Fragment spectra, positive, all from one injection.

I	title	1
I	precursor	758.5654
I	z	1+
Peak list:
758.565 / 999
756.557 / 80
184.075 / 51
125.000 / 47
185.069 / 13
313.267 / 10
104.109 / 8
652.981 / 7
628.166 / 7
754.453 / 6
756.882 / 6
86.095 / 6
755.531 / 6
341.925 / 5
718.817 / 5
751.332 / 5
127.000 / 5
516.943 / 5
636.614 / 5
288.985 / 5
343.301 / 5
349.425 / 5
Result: PC 34:2, C42H80NO8P, [M+H]+; phosphatidylcholine by its class-specific fragments. Sum composition; the individual chains are not resolved. Observed at 1025 s.
Annotated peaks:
758.565: C42H81NO8P+ precursor
343.301: C24H39O+
184.075: C12H10NO+
125.000: C2H6O4P+
86.095: C5H12N+

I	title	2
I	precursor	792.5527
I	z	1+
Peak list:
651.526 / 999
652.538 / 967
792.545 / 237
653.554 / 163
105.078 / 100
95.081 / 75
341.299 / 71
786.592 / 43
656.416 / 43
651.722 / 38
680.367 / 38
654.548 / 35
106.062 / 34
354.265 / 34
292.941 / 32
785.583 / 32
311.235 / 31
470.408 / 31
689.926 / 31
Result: phosphatidylethanolamine; PE 40:6; C45H78NO8P; [M+H]+. Observed at 1136 s.
Annotated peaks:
792.545: C45H79NO8P+ precursor
653.554: C43H73O4+
652.538: C39H75NO4P+

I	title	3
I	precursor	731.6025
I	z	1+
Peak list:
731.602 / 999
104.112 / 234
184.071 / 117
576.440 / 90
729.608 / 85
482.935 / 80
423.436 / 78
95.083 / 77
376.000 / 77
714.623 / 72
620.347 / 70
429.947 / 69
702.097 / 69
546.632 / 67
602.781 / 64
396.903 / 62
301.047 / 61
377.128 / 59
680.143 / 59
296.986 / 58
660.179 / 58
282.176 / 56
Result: SM 36:1;O2, C41H83N2O6P, [M+H]+; sphingomyelin by its class-specific fragments. Observed at 888 s.
Annotated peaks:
731.602: C41H84N2O6P+ precursor
576.440: C31H63NO6P+

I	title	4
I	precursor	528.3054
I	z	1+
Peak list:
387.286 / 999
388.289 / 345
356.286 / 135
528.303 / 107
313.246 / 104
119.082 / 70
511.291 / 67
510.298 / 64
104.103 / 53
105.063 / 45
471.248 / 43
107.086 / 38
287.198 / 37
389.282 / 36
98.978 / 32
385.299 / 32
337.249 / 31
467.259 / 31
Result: LPE 22:5, C27H46NO7P, [M+H]+; lysophosphatidylethanolamine by its class-specific fragments. The chain is known only by its carbons and double bonds. Observed at 898 s.
Annotated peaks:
528.303: C27H47NO7P+ precursor
510.298: C27H45NO6P+ (H2O lost)
471.248: C24H40O7P+ (C3H7N lost)
387.286: C25H39O3+

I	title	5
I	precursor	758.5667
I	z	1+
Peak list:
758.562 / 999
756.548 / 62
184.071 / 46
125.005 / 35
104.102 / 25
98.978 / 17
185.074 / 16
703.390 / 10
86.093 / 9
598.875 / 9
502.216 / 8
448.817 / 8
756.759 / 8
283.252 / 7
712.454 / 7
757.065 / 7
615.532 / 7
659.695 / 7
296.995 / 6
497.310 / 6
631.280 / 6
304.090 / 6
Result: Lipid: PC 34:2 (C42H80NO8P, [M+H]+). Observed at 1232 s.
Annotated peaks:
758.562: C42H81NO8P+ precursor
615.532: C40H71O4+

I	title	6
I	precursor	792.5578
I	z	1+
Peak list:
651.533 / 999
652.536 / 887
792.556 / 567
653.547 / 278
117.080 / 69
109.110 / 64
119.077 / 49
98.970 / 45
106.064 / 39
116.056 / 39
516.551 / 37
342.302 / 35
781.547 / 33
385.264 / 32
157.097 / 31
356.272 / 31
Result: C45H79NO8P+; most likely C45H78NO8P as [M+H]+. No structure assigned. Class: Glycerophospholipids. Observed at 1206 s.
Annotated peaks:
792.556: C45H79NO8P+ precursor
653.547: C43H73O4+
652.536: C39H75NO4P+
651.533: C43H71O4+

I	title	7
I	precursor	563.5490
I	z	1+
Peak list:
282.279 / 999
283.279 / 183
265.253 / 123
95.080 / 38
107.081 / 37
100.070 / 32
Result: Composition C36H71N2O2+; not identified further. Observed at 1147 s.
Annotated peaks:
282.279: C18H36NO+
265.253: C18H33O+

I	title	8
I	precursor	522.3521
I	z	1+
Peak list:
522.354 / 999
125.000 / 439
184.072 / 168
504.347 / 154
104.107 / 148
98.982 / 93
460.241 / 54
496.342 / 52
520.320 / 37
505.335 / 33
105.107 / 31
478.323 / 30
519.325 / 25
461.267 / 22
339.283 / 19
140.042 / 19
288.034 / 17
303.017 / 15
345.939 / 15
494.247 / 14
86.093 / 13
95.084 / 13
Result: Lipid: LPC 18:1 (C26H52NO7P, [M+H]+). Observed at 927 s.
Annotated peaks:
522.354: C26H53NO7P+ precursor
504.347: C26H51NO6P+ (H2O lost)
496.342: C24H51NO7P+ (C2H2 lost)
478.323: C24H49NO6P+ (C2H4O lost)
184.072: C5H15NO4P+
125.000: C2H6O4P+
104.107: C5H14NO+

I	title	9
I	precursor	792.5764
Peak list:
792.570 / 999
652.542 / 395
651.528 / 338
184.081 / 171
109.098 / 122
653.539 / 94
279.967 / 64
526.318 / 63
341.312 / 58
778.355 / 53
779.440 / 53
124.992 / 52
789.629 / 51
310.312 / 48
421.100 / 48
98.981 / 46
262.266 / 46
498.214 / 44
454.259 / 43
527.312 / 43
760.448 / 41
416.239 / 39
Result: Unassigned. Observed at 1272 s.

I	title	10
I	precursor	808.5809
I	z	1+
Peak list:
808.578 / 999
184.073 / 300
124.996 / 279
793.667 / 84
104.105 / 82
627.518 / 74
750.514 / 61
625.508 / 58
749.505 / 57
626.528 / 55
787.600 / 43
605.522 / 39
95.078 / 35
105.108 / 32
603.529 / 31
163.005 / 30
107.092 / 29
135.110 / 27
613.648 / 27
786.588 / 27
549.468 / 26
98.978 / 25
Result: Composition C44H84NNaO8P+; not identified further. This ion alone may not settle the call. Observed at 1171 s.
Annotated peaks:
808.578: C44H84NNaO8P+ precursor
749.505: C41H75NaO8P+ (C3H9N lost)
104.105: C5H14NO+

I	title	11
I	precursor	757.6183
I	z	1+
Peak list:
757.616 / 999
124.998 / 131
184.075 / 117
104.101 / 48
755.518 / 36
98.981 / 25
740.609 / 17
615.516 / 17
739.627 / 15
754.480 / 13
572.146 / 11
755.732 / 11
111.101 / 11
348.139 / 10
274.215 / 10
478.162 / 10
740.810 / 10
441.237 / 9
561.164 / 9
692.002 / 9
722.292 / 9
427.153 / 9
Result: Fragments are those of a sphingomyelin. Mass fits SM 38:2;O2, C43H85N2O6P, as [M+H]+. Sum composition; the individual chains are not resolved. Observed at 1279 s.
Annotated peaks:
757.616: C43H86N2O6P+ precursor
615.516: C35H72N2O4P+
274.215: C18H28NO+
184.075: C12H10NO+

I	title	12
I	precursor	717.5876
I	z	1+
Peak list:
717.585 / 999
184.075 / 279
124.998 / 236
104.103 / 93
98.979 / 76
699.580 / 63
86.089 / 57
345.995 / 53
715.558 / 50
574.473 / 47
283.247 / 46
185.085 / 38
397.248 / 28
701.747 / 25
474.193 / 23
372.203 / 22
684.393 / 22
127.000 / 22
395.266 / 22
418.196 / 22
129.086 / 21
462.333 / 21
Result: Fragments are those of a sphingomyelin. Mass fits SM 35:1;O2, C40H81N2O6P, as [M+H]+. Observed at 1208 s.
Annotated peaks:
717.585: C40H82N2O6P+ precursor
699.580: C40H80N2O5P+ (H2O lost)
462.333: C24H49NO5P+
397.248: C17H38N2O6P+
395.266: C18H40N2O5P+
184.075: C12H10NO+

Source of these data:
Species: Homo sapiens
Instrument: micrOTOF-Q II
Material: blood
Clinical group: COVID-19 (SARS-CoV-2), hospitalized
Extract: acetonitrile-methanol (1:1)
Method: reverse phase C18, ESI positive, micrOTOF-Q II
Study: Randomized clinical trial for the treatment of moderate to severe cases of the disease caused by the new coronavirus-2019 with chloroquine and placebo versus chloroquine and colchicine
